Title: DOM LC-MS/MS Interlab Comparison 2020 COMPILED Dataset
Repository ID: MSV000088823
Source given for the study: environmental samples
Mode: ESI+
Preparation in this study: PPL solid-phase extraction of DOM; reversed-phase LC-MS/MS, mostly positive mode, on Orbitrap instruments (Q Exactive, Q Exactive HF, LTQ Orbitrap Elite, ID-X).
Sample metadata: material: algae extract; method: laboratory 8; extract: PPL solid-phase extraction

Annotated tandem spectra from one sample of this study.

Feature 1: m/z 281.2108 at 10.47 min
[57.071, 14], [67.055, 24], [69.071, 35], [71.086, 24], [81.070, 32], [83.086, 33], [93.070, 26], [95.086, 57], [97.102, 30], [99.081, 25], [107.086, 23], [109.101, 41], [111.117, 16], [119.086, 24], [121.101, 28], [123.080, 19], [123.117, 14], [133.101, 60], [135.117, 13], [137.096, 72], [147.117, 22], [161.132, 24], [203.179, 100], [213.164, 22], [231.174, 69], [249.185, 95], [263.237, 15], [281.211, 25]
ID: The ion is C17H29O3+.
Peak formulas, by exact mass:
281.211 = C17H29O3+ (precursor)
249.185 = C16H25O2+ (loss of CH4O)
231.174 = C16H23O+ (loss of CH6O2)
213.164 = C16H21+ (loss of CH8O3)
203.179 = C15H23+ (loss of C2H6O3)
161.132 = C12H17+
147.117 = C11H15+
137.096 = C9H13O+
135.117 = C10H15+
133.101 = C10H13+
123.117 = C9H15+
123.080 = C8H11O+
121.101 = C9H13+
119.086 = C9H11+
111.117 = C8H15+
109.101 = C8H13+
107.086 = C8H11+
99.081 = C6H11O+
97.102 = C7H13+
95.086 = C7H11+
93.070 = C7H9+
83.086 = C6H11+
81.070 = C6H9+
71.086 = C5H11+
69.071 = C5H9+
67.055 = C5H7+
57.071 = C4H9+

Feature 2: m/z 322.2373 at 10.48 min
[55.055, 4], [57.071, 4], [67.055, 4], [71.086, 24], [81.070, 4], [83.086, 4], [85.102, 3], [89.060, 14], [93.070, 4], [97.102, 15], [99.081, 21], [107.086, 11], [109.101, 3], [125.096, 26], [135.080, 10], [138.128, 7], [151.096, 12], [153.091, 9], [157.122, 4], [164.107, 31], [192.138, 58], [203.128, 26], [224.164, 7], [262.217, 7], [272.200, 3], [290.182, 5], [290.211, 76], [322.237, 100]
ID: Likely formula C19H31NO3 ([M+H]+, ion C19H32NO3+). Class: Organooxygen compounds.
Peak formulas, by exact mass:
322.237 = C19H32NO3+ (precursor)
290.211 = C18H28NO2+ (loss of CH4O)
262.217 = C17H28NO+ (loss of C2H4O2)
224.164 = C13H22NO2+ (loss of C6H10O)
192.138 = C12H18NO+
164.107 = C10H14NO+
157.122 = C9H17O2+
153.091 = C9H13O2+
138.128 = C9H16N+
135.080 = C9H11O+
125.096 = C8H13O+
109.101 = C8H13+
107.086 = C8H11+
99.081 = C6H11O+
97.102 = C7H13+
93.070 = C7H9+
83.086 = C6H11+
81.070 = C6H9+
71.086 = C5H11+
67.055 = C5H7+
57.071 = C4H9+
55.055 = C4H7+

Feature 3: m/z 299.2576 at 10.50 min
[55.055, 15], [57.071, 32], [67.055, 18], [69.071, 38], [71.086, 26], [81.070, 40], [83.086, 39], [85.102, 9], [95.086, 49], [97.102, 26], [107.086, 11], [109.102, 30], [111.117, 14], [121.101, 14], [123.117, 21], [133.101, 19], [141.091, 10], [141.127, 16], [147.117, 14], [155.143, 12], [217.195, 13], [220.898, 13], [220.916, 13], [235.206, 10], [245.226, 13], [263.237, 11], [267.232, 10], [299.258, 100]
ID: The ion is C18H35O3+.
Peak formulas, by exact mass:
299.258 = C18H35O3+ (precursor)
267.232 = C17H31O2+ (loss of CH4O)
263.237 = C18H31O+ (loss of 2 H2O)
245.226 = C18H29+ (loss of 3 H2O)
235.206 = C16H27O+ (loss of C2H8O2)
217.195 = C16H25+ (loss of C2H10O3)
155.143 = C10H19O+
147.117 = C11H15+
141.127 = C9H17O+
141.091 = C8H13O2+
133.101 = C10H13+
123.117 = C9H15+
121.101 = C9H13+
111.117 = C8H15+
109.102 = C8H13+
107.086 = C8H11+
97.102 = C7H13+
95.086 = C7H11+
85.102 = C6H13+
83.086 = C6H11+
81.070 = C6H9+
71.086 = C5H11+
69.071 = C5H9+
67.055 = C5H7+
57.071 = C4H9+
55.055 = C4H7+

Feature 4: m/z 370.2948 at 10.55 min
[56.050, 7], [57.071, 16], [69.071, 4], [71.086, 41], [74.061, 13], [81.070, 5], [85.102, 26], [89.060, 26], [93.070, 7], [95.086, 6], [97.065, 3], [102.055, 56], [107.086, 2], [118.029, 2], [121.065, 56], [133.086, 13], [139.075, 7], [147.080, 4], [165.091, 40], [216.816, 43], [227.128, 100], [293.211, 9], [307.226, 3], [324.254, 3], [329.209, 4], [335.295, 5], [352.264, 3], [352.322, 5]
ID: The ion is C21H40NO4+.
Peak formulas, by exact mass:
293.211 = C18H29O3+ (loss of C3H11NO)
227.128 = C12H19O4+
165.091 = C10H13O2+
147.080 = C10H11O+
139.075 = C8H11O2+
121.065 = C8H9O+
95.086 = C7H11+
93.070 = C7H9+
85.102 = C6H13+
81.070 = C6H9+
71.086 = C5H11+
57.071 = C4H9+

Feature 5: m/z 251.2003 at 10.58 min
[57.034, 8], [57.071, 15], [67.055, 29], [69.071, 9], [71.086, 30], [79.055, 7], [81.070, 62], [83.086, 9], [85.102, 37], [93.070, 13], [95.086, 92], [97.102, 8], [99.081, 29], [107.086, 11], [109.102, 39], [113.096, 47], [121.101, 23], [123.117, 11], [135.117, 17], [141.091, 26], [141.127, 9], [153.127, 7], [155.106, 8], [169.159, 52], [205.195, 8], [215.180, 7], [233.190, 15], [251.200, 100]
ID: The ion is C16H27O2+.
Peak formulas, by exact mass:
251.200 = C16H27O2+ (precursor)
233.190 = C16H25O+ (loss of H2O)
215.180 = C16H23+ (loss of 2 H2O)
205.195 = C15H25+ (loss of CH2O2)
169.159 = C11H21O+ (loss of C5H6O)
155.106 = C9H15O2+ (loss of C7H12)
153.127 = C10H17O+ (loss of C6H10O)
141.127 = C9H17O+
141.091 = C8H13O2+
135.117 = C10H15+
123.117 = C9H15+
121.101 = C9H13+
113.096 = C7H13O+
109.102 = C8H13+
107.086 = C8H11+
99.081 = C6H11O+
97.102 = C7H13+
95.086 = C7H11+
93.070 = C7H9+
85.102 = C6H13+
83.086 = C6H11+
81.070 = C6H9+
79.055 = C6H7+
71.086 = C5H11+
69.071 = C5H9+
67.055 = C5H7+
57.071 = C4H9+
57.034 = C3H5O+

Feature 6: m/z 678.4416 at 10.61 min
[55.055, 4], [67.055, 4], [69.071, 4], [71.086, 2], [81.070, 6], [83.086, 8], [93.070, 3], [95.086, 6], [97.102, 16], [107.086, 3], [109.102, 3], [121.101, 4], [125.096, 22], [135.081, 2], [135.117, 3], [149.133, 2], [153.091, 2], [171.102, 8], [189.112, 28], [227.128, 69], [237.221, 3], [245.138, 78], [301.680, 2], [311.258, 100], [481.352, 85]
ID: Likely formula C34H60O12 ([M+NH4]+, ion C34H64NO12+).
Peak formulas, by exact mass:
481.352 = C28H49O6+
311.258 = C19H35O3+
245.138 = C12H21O5+
227.128 = C12H19O4+
189.112 = C9H17O4+
171.102 = C9H15O3+
125.096 = C8H13O+
97.102 = C7H13+
95.086 = C7H11+
83.086 = C6H11+
81.070 = C6H9+
69.071 = C5H9+

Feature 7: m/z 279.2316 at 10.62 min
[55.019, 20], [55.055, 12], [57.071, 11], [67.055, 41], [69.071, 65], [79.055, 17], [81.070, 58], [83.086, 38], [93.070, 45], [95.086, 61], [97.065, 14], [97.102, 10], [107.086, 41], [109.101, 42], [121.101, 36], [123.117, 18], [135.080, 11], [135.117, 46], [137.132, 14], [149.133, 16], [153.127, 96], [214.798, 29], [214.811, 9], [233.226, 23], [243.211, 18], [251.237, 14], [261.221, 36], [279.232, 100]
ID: The ion is C18H31O2+.
Peak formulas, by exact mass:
279.232 = C18H31O2+ (precursor)
261.221 = C18H29O+ (loss of H2O)
251.237 = C17H31O+ (loss of CO)
243.211 = C18H27+ (loss of 2 H2O)
233.226 = C17H29+ (loss of CH2O2)
153.127 = C10H17O+
149.133 = C11H17+
137.132 = C10H17+
135.117 = C10H15+
135.080 = C9H11O+
123.117 = C9H15+
121.101 = C9H13+
109.101 = C8H13+
107.086 = C8H11+
97.102 = C7H13+
97.065 = C6H9O+
95.086 = C7H11+
93.070 = C7H9+
83.086 = C6H11+
81.070 = C6H9+
79.055 = C6H7+
69.071 = C5H9+
67.055 = C5H7+
57.071 = C4H9+
55.055 = C4H7+
55.019 = C3H3O+

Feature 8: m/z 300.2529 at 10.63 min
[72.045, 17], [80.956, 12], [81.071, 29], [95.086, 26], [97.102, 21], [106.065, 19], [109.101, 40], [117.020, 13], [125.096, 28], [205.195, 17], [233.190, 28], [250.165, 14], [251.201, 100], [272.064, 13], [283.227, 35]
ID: The ion is C17H34NO3+.
Peak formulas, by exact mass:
283.227 = C17H31O3+ (loss of NH3)
251.201 = C16H27O2+ (loss of CH7NO)
233.190 = C16H25O+ (loss of CH9NO2)
205.195 = C15H25+ (loss of C2H9NO3)
125.096 = C8H13O+
109.101 = C8H13+
106.065 = C7H8N+
97.102 = C7H13+
95.086 = C7H11+
81.071 = C6H9+
72.045 = C3H6NO+
